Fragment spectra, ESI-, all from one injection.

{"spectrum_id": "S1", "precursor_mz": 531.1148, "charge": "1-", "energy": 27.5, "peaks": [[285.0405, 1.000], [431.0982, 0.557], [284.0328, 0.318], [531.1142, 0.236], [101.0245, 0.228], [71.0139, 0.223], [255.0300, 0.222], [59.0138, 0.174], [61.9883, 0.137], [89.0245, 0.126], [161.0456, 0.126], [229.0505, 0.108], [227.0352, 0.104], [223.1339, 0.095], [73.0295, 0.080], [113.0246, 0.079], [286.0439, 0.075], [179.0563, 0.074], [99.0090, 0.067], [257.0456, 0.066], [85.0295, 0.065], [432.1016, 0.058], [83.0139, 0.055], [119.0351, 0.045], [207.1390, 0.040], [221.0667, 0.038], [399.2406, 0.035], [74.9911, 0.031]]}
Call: Ion formula C25H23O13-; adduct and structure open. Likely class: Flavonoids. Confidence 0.99.
Peaks:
  59.0138 C2H3O2-
  71.0139 C3H3O2-
  73.0295 C3H5O2-
  83.0139 C4H3O2-
  85.0295 C4H5O2-
  89.0245 C3H5O3-
  99.0090 C4H3O3-
  101.0245 C4H5O3-
  113.0246 C5H5O3-
  119.0351 C4H7O4-
  161.0456 C6H9O5-
  179.0563 C6H11O6-
  227.0352 C13H7O4-
  229.0505 C13H9O4-
  257.0456 C14H9O5-
  284.0328 C15H8O6-•
  285.0405 C15H9O6-
  431.0982 C21H19O10- (C4H4O3 lost)
  531.1142 C25H23O13- (precursor)

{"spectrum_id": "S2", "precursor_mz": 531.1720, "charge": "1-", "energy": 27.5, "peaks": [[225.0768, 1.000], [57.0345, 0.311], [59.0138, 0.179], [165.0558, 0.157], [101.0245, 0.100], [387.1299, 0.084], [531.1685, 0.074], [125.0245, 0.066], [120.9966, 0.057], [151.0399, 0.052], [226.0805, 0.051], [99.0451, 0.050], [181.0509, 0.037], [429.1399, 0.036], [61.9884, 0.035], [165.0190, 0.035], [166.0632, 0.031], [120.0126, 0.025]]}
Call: C23H31O14-; most likely C23H32O14 as [M-H]-. No structure assigned. Confidence 0.98.
Possible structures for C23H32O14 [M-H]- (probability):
  COc1cc(CCC(=O)O)cc(OC)c1OC1OC(COC(=O)CC(C)(O)CC(=O)O)C(O)C(O)C1O (in silico), p=19%
  something else, p=81%
Peaks:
  57.0345 C3H5O-
  59.0138 C2H3O2-
  99.0451 C5H7O2-
  101.0245 C4H5O3-
  125.0245 C6H5O3-
  151.0399 C8H7O3-
  165.0558 C9H9O3-
  225.0768 C11H13O5-
  387.1299 C17H23O10- (C6H8O4 lost)
  531.1685 C23H31O14- (precursor)

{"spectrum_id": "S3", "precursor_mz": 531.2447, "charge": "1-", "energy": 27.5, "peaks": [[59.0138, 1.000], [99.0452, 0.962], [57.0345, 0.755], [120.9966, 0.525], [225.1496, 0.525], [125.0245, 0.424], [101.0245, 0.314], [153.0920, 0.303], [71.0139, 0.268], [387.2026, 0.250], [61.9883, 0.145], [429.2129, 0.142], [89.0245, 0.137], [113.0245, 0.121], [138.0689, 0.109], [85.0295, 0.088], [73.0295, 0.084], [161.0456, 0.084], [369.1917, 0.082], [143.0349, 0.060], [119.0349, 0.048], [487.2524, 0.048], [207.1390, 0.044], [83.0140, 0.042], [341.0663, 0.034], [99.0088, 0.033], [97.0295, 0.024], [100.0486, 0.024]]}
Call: Ion formula C25H39O12-; adduct and structure open. Likely class: Saccharolipids. Confidence 1.00.
Peaks:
  57.0345 C3H5O-
  59.0138 C2H3O2-
  71.0139 C3H3O2-
  73.0295 C3H5O2-
  83.0140 C4H3O2-
  85.0295 C4H5O2-
  89.0245 C3H5O3-
  99.0452 C5H7O2-
  101.0245 C4H5O3-
  113.0245 C5H5O3-
  119.0349 C4H7O4-
  125.0245 C6H5O3-
  138.0689 C8H10O2-•
  143.0349 C6H7O4-
  153.0920 C9H13O2-
  161.0456 C6H9O5-
  207.1390 C13H19O2-
  225.1496 C13H21O3-
  369.1917 C19H29O7- (C6H10O5 lost)
  387.2026 C19H31O8- (C6H8O4 lost)
  429.2129 C21H33O9- (C4H6O3 lost)

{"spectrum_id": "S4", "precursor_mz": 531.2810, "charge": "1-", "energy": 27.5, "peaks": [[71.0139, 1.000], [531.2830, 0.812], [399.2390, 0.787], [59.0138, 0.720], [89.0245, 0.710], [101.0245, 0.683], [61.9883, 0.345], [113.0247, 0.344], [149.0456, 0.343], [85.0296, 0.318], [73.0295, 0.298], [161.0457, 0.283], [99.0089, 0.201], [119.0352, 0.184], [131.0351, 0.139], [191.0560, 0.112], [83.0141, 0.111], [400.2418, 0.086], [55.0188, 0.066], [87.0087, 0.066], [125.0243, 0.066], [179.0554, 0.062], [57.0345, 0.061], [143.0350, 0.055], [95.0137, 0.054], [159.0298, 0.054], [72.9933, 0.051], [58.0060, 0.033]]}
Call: Ion formula C26H43O11-; adduct and structure open. Likely class: Prenol lipids. Confidence 0.99.
Peaks:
  55.0188 C3H3O-
  57.0345 C3H5O-
  59.0138 C2H3O2-
  71.0139 C3H3O2-
  72.9933 C2HO3-
  73.0295 C3H5O2-
  83.0141 C4H3O2-
  85.0296 C4H5O2-
  87.0087 C3H3O3-
  89.0245 C3H5O3-
  95.0137 C5H3O2-
  99.0089 C4H3O3-
  101.0245 C4H5O3-
  113.0247 C5H5O3-
  119.0352 C4H7O4-
  125.0243 C6H5O3-
  131.0351 C5H7O4-
  143.0350 C6H7O4-
  149.0456 C5H9O5-
  159.0298 C6H7O5-
  161.0457 C6H9O5-
  191.0560 C7H11O6-
  399.2390 C21H35O7- (C5H8O4 lost)
  531.2830 C26H43O11- (precursor)

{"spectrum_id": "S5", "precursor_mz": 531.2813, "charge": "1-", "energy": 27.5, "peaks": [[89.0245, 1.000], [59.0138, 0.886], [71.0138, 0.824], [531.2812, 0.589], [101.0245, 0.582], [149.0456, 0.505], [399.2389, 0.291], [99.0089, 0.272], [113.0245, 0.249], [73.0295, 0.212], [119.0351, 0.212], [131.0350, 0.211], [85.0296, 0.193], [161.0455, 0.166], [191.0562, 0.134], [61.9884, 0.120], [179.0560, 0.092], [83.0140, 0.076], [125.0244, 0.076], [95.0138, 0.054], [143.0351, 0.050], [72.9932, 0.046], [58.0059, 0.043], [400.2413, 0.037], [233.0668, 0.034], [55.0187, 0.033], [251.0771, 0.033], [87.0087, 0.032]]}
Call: Ion formula C26H43O11-; adduct and structure open. Likely class: Prenol lipids. Confidence 0.99.
Peaks:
  59.0138 C2H3O2-
  71.0138 C3H3O2-
  72.9932 C2HO3-
  73.0295 C3H5O2-
  83.0140 C4H3O2-
  85.0296 C4H5O2-
  89.0245 C3H5O3-
  95.0138 C5H3O2-
  99.0089 C4H3O3-
  101.0245 C4H5O3-
  113.0245 C5H5O3-
  119.0351 C4H7O4-
  125.0244 C6H5O3-
  131.0350 C5H7O4-
  143.0351 C6H7O4-
  149.0456 C5H9O5-
  161.0455 C6H9O5-
  179.0560 C6H11O6-
  191.0562 C7H11O6-
  399.2389 C21H35O7- (C5H8O4 lost)
  531.2812 C26H43O11- (precursor)

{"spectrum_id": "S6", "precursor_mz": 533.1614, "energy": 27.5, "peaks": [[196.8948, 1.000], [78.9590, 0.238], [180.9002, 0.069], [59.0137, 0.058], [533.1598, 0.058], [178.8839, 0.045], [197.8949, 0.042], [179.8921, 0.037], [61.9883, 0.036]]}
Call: Not annotated.

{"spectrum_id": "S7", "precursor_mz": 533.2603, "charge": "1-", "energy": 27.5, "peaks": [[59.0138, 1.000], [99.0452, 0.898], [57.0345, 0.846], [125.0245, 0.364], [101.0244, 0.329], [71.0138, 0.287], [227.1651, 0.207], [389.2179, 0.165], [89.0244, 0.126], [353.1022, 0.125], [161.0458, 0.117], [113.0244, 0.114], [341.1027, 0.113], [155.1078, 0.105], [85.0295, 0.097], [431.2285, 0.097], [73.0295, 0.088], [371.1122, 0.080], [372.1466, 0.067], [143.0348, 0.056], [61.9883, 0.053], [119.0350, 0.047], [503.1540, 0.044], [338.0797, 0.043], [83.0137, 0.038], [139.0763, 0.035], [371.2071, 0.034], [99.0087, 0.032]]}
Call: C25H41O12-; most likely C25H42O12 as [M-H]-. No structure assigned. Confidence 0.97.
Peaks:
  57.0345 C3H5O-
  59.0138 C2H3O2-
  71.0138 C3H3O2-
  73.0295 C3H5O2-
  85.0295 C4H5O2-
  89.0244 C3H5O3-
  99.0452 C5H7O2-
  101.0244 C4H5O3-
  113.0244 C5H5O3-
  119.0350 C4H7O4-
  125.0245 C6H5O3-
  143.0348 C6H7O4-
  155.1078 C9H15O2-
  161.0458 C6H9O5-
  227.1651 C13H23O3-
  389.2179 C19H33O8- (C6H8O4 lost)
  431.2285 C21H35O9- (C4H6O3 lost)

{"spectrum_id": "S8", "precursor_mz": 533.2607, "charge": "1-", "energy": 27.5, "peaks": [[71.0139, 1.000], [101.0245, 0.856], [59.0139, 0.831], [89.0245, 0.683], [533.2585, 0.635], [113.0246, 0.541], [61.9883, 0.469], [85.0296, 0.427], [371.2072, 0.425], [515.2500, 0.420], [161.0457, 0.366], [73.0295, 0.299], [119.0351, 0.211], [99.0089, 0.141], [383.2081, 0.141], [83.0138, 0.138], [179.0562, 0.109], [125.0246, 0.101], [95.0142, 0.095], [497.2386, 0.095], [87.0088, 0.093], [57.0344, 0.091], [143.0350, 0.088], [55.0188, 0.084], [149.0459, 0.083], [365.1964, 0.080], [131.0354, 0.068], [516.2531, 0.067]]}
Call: Ion formula C25H41O12-; adduct and structure open. Confidence 1.00.
Peaks:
  55.0188 C3H3O-
  57.0344 C3H5O-
  59.0139 C2H3O2-
  71.0139 C3H3O2-
  73.0295 C3H5O2-
  83.0138 C4H3O2-
  85.0296 C4H5O2-
  87.0088 C3H3O3-
  89.0245 C3H5O3-
  95.0142 C5H3O2-
  99.0089 C4H3O3-
  101.0245 C4H5O3-
  113.0246 C5H5O3-
  119.0351 C4H7O4-
  125.0246 C6H5O3-
  131.0354 C5H7O4-
  143.0350 C6H7O4-
  149.0459 C5H9O5-
  161.0457 C6H9O5-
  179.0562 C6H11O6-
  383.2081 C20H31O7- (C5H10O5 lost)
  515.2500 C25H39O11- (H2O lost)
  533.2585 C25H41O12- (precursor)

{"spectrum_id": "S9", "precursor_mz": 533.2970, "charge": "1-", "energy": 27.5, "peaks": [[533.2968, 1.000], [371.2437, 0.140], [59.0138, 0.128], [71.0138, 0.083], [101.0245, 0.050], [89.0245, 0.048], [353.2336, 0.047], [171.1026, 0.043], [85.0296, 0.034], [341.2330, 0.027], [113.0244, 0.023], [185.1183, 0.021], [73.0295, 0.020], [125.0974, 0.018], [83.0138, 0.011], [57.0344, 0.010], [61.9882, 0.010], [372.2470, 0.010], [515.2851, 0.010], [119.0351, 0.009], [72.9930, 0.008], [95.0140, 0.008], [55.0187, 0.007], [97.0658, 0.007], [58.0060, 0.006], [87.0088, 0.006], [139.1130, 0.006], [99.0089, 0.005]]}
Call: C26H45O11-; most likely C26H46O11 as [M-H]-. No structure assigned. Confidence 0.99.
Peaks:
  55.0187 C3H3O-
  57.0344 C3H5O-
  59.0138 C2H3O2-
  71.0138 C3H3O2-
  72.9930 C2HO3-
  73.0295 C3H5O2-
  83.0138 C4H3O2-
  85.0296 C4H5O2-
  87.0088 C3H3O3-
  89.0245 C3H5O3-
  95.0140 C5H3O2-
  97.0658 C6H9O-
  101.0245 C4H5O3-
  113.0244 C5H5O3-
  119.0351 C4H7O4-
  125.0974 C8H13O-
  139.1130 C9H15O-
  171.1026 C9H15O3-
  185.1183 C10H17O3-
  353.2336 C20H33O5- (C6H12O6 lost)
  371.2437 C20H35O6- (C6H10O5 lost)
  533.2968 C26H45O11- (precursor)

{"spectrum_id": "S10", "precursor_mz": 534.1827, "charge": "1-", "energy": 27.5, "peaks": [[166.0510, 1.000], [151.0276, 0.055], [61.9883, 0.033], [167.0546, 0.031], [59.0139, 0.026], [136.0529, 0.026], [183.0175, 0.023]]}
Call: Formula only (level 4): ion C22H32NO14-; adduct uncertain.
Peaks:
  166.0510 C8H8NO3-

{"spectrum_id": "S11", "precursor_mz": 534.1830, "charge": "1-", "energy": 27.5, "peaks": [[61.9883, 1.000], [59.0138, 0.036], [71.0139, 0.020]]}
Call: Level 4: C22H32NO14-.

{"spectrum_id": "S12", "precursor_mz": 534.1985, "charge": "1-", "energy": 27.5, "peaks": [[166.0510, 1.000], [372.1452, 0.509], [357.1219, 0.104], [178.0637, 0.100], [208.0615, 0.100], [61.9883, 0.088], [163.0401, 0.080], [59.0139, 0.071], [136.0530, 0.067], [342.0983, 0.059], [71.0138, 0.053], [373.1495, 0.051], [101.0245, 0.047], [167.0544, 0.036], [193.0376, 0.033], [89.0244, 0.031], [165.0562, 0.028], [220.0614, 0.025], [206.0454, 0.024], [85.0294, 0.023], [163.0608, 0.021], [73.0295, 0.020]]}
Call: C26H32NO11-; most likely C26H33NO11 as [M-H]-. No structure assigned. Likely class: Organooxygen compounds. Confidence 0.99.
Peaks:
  59.0139 C2H3O2-
  71.0138 C3H3O2-
  101.0245 C4H5O3-
  163.0401 C9H7O3-
  166.0510 C8H8NO3-
  178.0637 C10H10O3-•
  208.0615 C10H10NO4-
  342.0983 C18H16NO6- (C8H16O5 lost)
  357.1219 C19H19NO6-•
  372.1452 C20H22NO6- (C6H10O5 lost)

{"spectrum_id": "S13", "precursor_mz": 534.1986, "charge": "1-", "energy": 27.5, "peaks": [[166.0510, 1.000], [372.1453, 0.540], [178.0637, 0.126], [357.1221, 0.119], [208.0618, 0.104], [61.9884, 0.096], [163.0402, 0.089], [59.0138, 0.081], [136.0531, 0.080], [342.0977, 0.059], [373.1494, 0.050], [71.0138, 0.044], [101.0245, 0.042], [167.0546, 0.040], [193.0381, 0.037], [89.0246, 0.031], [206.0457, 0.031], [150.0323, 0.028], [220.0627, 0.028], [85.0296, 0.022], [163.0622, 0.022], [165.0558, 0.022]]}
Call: C26H32NO11-; most likely C26H33NO11 as [M-H]-. No structure assigned. Likely class: Organooxygen compounds. Confidence 0.99.
Peaks:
  59.0138 C2H3O2-
  71.0138 C3H3O2-
  101.0245 C4H5O3-
  163.0402 C9H7O3-
  166.0510 C8H8NO3-
  178.0637 C10H10O3-•
  208.0618 C10H10NO4-
  357.1221 C19H19NO6-•
  372.1453 C20H22NO6- (C6H10O5 lost)

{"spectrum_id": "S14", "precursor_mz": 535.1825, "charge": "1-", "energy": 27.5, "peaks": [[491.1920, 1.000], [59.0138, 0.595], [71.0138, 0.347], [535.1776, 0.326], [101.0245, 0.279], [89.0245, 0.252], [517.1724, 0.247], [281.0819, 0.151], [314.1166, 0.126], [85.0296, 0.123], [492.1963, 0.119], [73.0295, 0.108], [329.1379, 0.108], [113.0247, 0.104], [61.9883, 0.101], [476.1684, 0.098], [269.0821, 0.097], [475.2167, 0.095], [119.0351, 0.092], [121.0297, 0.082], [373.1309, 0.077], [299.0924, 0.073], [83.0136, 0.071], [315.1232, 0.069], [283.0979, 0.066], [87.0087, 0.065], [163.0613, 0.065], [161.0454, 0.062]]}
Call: Ion formula C26H31O12-; adduct and structure open. Confidence 0.99.
Peaks:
  59.0138 C2H3O2-
  71.0138 C3H3O2-
  73.0295 C3H5O2-
  83.0136 C4H3O2-
  85.0296 C4H5O2-
  87.0087 C3H3O3-
  89.0245 C3H5O3-
  101.0245 C4H5O3-
  113.0247 C5H5O3-
  119.0351 C4H7O4-
  121.0297 C7H5O2-
  161.0454 C6H9O5-
  163.0613 C6H11O5-
  269.0821 C16H13O4-
  281.0819 C17H13O4-
  283.0979 C17H15O4-
  299.0924 C17H15O5-
  314.1166 C18H18O5-•
  373.1309 C20H21O7- (C6H10O5 lost)
  491.1920 C25H31O10- (CO2 lost)
  517.1724 C26H29O11- (H2O lost)
  535.1776 C26H31O12- (precursor)

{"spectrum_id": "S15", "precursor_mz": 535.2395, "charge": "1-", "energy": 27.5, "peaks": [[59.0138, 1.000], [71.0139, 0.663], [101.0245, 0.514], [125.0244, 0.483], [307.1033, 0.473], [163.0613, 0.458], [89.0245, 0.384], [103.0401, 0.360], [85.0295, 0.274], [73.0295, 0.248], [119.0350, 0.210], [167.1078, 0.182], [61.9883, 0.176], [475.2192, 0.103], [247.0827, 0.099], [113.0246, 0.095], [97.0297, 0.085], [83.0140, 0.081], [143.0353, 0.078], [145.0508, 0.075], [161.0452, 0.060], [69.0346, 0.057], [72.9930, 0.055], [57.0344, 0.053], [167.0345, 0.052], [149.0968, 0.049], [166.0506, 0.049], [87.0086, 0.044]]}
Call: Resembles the [M+HCOO]- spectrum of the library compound (CC12CCC(C(OC3OC(COC4OCC(O)(CO)C4O)C(O)C(O)C3O)C1)C(C)(C)O2, m/z 509.2240); the precursor differs by +C2H2. Likely C23H38O11, observed as [M+HCOO]-. Treat the relationship as a lead only. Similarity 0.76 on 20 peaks.
Peaks:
  57.0344 C3H5O-
  59.0138 C2H3O2-
  69.0346 C4H5O-
  71.0139 C3H3O2-
  72.9930 C2HO3-
  73.0295 C3H5O2-
  83.0140 C4H3O2-
  85.0295 C4H5O2-
  87.0086 C3H3O3-
  89.0245 C3H5O3-
  97.0297 C5H5O2-
  101.0245 C4H5O3-
  113.0246 C5H5O3-
  119.0350 C4H7O4-
  125.0244 C6H5O3-
  143.0353 C6H7O4-
  145.0508 C6H9O4-
  161.0452 C6H9O5-

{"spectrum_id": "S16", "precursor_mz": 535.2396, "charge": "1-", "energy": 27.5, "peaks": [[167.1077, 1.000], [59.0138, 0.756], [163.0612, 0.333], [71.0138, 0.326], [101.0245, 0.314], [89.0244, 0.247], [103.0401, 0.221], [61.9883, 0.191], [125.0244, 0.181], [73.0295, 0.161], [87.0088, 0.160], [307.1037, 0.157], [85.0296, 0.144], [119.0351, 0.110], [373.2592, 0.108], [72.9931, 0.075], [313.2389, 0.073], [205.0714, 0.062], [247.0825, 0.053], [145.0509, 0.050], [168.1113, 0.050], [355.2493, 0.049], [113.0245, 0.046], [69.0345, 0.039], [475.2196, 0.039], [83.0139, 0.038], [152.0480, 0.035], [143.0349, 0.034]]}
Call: Ion formula C24H39O13-; adduct and structure open. Confidence 1.00.
Peaks:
  59.0138 C2H3O2-
  71.0138 C3H3O2-
  72.9931 C2HO3-
  73.0295 C3H5O2-
  85.0296 C4H5O2-
  87.0088 C3H3O3-
  89.0244 C3H5O3-
  101.0245 C4H5O3-
  103.0401 C4H7O3-
  113.0245 C5H5O3-
  119.0351 C4H7O4-
  125.0244 C6H5O3-
  145.0509 C6H9O4-
  163.0612 C6H11O5-
  167.1077 C10H15O2-
  205.0714 C8H13O6-
  247.0825 C10H15O7-
  307.1037 C12H19O9-
  313.2389 C18H33O4-
  355.2493 C20H35O5- (C4H4O8 lost)

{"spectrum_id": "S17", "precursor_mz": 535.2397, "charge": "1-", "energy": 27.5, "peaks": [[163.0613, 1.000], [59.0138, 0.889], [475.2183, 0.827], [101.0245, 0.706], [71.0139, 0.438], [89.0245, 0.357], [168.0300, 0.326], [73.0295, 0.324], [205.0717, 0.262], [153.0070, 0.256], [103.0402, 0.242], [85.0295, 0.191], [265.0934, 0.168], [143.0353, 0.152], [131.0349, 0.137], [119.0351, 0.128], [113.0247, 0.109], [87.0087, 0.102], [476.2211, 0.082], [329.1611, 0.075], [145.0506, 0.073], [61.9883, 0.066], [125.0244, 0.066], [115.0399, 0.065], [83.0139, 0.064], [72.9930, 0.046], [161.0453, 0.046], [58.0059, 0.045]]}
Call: Ion formula C24H39O13-; adduct and structure open. Confidence 0.99.
Peaks:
  59.0138 C2H3O2-
  71.0139 C3H3O2-
  72.9930 C2HO3-
  73.0295 C3H5O2-
  83.0139 C4H3O2-
  85.0295 C4H5O2-
  87.0087 C3H3O3-
  89.0245 C3H5O3-
  101.0245 C4H5O3-
  103.0402 C4H7O3-
  113.0247 C5H5O3-
  115.0399 C5H7O3-
  119.0351 C4H7O4-
  125.0244 C6H5O3-
  131.0349 C5H7O4-
  143.0353 C6H7O4-
  145.0506 C6H9O4-
  161.0453 C6H9O5-
  163.0613 C6H11O5-
  205.0717 C8H13O6-
  265.0934 C10H17O8-
  329.1611 C16H25O7-
  475.2183 C22H35O11- (C2H4O2 lost)

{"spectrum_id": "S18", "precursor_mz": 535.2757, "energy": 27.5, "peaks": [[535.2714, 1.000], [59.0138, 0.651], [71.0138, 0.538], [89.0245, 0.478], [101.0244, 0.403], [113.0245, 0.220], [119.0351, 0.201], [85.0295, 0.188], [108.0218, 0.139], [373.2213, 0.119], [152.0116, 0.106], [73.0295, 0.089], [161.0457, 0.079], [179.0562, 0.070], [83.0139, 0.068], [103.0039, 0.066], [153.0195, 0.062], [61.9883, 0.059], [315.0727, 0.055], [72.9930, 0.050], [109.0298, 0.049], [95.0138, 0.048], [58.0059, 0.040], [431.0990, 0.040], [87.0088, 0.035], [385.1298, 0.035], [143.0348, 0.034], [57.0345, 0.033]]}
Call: No confident match or formula.

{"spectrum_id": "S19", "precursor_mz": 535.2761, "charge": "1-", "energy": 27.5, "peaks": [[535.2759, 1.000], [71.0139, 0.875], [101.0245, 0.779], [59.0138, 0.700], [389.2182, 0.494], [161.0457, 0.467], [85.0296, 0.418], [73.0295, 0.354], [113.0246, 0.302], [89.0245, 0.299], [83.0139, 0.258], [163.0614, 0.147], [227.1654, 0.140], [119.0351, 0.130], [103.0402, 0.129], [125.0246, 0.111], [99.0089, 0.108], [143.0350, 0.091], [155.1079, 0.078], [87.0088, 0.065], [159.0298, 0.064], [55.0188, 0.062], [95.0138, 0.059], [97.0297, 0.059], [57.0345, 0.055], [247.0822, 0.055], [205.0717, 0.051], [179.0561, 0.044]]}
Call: Ion formula C25H43O12-; adduct and structure open. Confidence 1.00.
Peaks:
  55.0188 C3H3O-
  57.0345 C3H5O-
  59.0138 C2H3O2-
  71.0139 C3H3O2-
  73.0295 C3H5O2-
  83.0139 C4H3O2-
  85.0296 C4H5O2-
  87.0088 C3H3O3-
  89.0245 C3H5O3-
  95.0138 C5H3O2-
  97.0297 C5H5O2-
  99.0089 C4H3O3-
  101.0245 C4H5O3-
  103.0402 C4H7O3-
  113.0246 C5H5O3-
  119.0351 C4H7O4-
  125.0246 C6H5O3-
  143.0350 C6H7O4-
  155.1079 C9H15O2-
  159.0298 C6H7O5-
  161.0457 C6H9O5-
  163.0614 C6H11O5-
  179.0561 C6H11O6-
  205.0717 C8H13O6-
  227.1654 C13H23O3-
  247.0822 C10H15O7-
  389.2182 C19H33O8- (C6H10O4 lost)
  535.2759 C25H43O12- (precursor)

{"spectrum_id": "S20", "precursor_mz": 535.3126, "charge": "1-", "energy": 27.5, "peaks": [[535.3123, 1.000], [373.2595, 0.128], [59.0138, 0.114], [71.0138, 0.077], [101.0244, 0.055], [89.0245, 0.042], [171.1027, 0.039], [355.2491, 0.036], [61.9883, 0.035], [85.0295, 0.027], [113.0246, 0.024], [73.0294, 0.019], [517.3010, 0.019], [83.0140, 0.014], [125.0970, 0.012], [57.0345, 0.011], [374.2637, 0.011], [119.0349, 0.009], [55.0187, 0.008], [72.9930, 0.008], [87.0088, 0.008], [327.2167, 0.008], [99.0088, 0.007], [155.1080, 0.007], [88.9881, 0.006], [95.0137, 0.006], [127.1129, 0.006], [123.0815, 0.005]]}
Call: Ion formula C26H47O11-; adduct and structure open. Confidence 0.99.
Peaks:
  55.0187 C3H3O-
  57.0345 C3H5O-
  59.0138 C2H3O2-
  71.0138 C3H3O2-
  72.9930 C2HO3-
  73.0294 C3H5O2-
  83.0140 C4H3O2-
  85.0295 C4H5O2-
  87.0088 C3H3O3-
  88.9881 C2HO4-
  89.0245 C3H5O3-
  95.0137 C5H3O2-
  99.0088 C4H3O3-
  101.0244 C4H5O3-
  113.0246 C5H5O3-
  119.0349 C4H7O4-
  125.0970 C8H13O-
  127.1129 C8H15O-
  155.1080 C9H15O2-
  171.1027 C9H15O3-
  355.2491 C20H35O5- (C6H12O6 lost)
  373.2595 C20H37O6- (C6H10O5 lost)
  535.3123 C26H47O11- (precursor)

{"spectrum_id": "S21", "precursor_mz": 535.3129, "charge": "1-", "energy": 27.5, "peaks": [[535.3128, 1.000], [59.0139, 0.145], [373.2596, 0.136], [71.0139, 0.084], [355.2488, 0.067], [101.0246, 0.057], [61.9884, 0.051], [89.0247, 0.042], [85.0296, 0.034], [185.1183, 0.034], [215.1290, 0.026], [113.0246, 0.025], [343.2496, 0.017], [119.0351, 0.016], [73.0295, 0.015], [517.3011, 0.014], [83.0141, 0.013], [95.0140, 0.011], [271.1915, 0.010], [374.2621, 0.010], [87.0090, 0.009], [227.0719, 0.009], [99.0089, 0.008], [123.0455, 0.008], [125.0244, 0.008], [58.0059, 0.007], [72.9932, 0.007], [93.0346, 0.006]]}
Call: Ion formula C26H47O11-; adduct and structure open. Confidence 0.99.
Peaks:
  59.0139 C2H3O2-
  71.0139 C3H3O2-
  72.9932 C2HO3-
  73.0295 C3H5O2-
  83.0141 C4H3O2-
  85.0296 C4H5O2-
  87.0090 C3H3O3-
  89.0247 C3H5O3-
  93.0346 C6H5O-
  95.0140 C5H3O2-
  99.0089 C4H3O3-
  101.0246 C4H5O3-
  113.0246 C5H5O3-
  119.0351 C4H7O4-
  123.0455 C7H7O2-
  125.0244 C6H5O3-
  185.1183 C10H17O3-
  215.1290 C11H19O4-
  227.0719 C14H11O3-
  271.1915 C15H27O4-
  343.2496 C19H35O5- (C7H12O6 lost)
  373.2596 C20H37O6- (C6H10O5 lost)
  535.3128 C26H47O11- (precursor)

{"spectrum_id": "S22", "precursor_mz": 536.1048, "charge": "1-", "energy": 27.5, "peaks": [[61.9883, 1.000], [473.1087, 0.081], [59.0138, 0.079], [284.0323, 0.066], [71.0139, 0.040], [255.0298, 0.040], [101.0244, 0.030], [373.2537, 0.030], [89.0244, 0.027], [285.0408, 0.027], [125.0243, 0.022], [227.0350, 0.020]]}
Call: Formula only (level 4): ion C23H22NO14-; adduct uncertain.
Peaks:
  59.0138 C2H3O2-
  71.0139 C3H3O2-

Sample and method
Source given for the study: Laurus nobilis
Mass spectrometer: Q Exactive
Title: Reference metabolome of Laurus nobilis, several tissues, redundant spectra removed
